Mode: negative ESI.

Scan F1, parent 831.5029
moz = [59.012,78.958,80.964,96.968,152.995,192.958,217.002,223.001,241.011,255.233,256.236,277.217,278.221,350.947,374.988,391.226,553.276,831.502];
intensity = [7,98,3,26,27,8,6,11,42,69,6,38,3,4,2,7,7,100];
Lipid: PI 16:0_18:3 (C43H77O13P, [M-H]-). CE 27.5.
Peak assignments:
  152.995: C3H6O5P-
  223.001: C6H8O7P-
  241.011: C6H10O8P-
  255.233: C16H31O2-
  277.217: C18H29O2-
  391.226: C19H36O6P-
  831.502: precursor

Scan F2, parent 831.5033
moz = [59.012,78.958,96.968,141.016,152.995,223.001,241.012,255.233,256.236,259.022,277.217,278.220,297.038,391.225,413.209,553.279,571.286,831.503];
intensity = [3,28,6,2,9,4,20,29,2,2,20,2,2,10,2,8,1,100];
Head-group and chain ions give phosphatidylinositol: PI 16:0_18:3, C43H77O13P, [M-H]-. Double-bond positions are not determined. CE 27.5.
Peak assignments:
  152.995: C3H6O5P-
  223.001: C6H8O7P-
  241.012: C6H10O8P-
  255.233: C16H31O2-
  259.022: C6H12O9P-
  277.217: C18H29O2-
  297.038: C9H14O9P-
  391.225: C19H36O6P-
  413.209: C21H34O6P-
  553.279: C25H46O11P-
  831.503: precursor

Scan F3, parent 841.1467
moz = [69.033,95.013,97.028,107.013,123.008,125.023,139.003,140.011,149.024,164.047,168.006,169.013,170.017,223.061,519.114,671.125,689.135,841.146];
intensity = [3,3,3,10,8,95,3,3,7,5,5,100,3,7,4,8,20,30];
Ion C38H33O22-, likely [M-H]- of C38H34O22; structure open. CE 27.5.
Peak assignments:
  149.024: C8H5O3-
  169.013: C7H5O5-
  223.061: C11H11O5-
  671.125: C31H27O17-
  689.135: C31H29O18-
  841.146: precursor

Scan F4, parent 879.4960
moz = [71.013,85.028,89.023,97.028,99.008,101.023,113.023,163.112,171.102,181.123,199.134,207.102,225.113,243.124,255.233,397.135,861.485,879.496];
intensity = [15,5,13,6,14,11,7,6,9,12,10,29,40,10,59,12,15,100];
Ion C43H75O18-, likely [M-H]- of C43H76O18; structure open. CE 27.5.
Peak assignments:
  163.112: C11H15O-
  171.102: C9H15O3-
  181.123: C11H17O2-
  199.134: C11H19O3-
  207.102: C12H15O3-
  225.113: C12H17O4-
  243.124: C12H19O5-
  255.233: C16H31O2-
  397.135: C15H25O12-
  861.485: C43H73O17- (H2O lost)
  879.496: precursor

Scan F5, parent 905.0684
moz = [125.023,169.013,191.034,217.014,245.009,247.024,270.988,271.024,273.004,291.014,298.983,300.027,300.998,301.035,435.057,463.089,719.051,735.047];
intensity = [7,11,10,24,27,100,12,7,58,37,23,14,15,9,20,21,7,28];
Ion C40H25O25-, likely [M-H]- of C40H26O25; structure open. Class: Tannins. CE 27.5.
Peak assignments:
  191.034: C10H7O4-
  247.024: C12H7O6-
  291.014: C13H7O8-
  300.027: C15H8O7-•
  301.035: C15H9O7-
  719.051: C33H19O19-
  735.047: C33H19O20-

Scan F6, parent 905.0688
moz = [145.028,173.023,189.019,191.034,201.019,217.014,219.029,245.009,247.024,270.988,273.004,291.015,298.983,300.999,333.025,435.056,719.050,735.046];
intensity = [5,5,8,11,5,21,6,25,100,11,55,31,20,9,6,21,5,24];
Ion C40H25O25-, likely [M-H]- of C40H26O25; structure open. Class: Tannins. CE 27.5.
Peak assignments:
  191.034: C10H7O4-
  219.029: C11H7O5-
  247.024: C12H7O6-
  291.015: C13H7O8-
  333.025: C15H9O9-
  735.046: C33H19O20-

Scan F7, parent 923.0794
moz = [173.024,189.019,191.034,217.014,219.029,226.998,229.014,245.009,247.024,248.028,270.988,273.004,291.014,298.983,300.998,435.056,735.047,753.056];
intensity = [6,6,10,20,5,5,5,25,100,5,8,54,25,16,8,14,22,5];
Ion C40H27O26-, likely [M-H]- of C40H28O26; structure open. Class: Tannins. CE 27.5.
Peak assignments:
  191.034: C10H7O4-
  219.029: C11H7O5-
  247.024: C12H7O6-
  291.014: C13H7O8-
  435.056: C19H15O12-
  735.047: C33H19O20-
  753.056: C33H21O21-

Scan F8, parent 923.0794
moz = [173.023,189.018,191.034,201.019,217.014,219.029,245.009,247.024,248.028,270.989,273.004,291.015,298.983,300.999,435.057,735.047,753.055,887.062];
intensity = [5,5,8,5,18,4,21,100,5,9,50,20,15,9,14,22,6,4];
Ion C40H27O26-, likely [M-H]- of C40H28O26; structure open. Class: Tannins. CE 27.5.
Peak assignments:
  191.034: C10H7O4-
  219.029: C11H7O5-
  247.024: C12H7O6-
  291.015: C13H7O8-
  435.057: C19H15O12-
  735.047: C33H19O20-
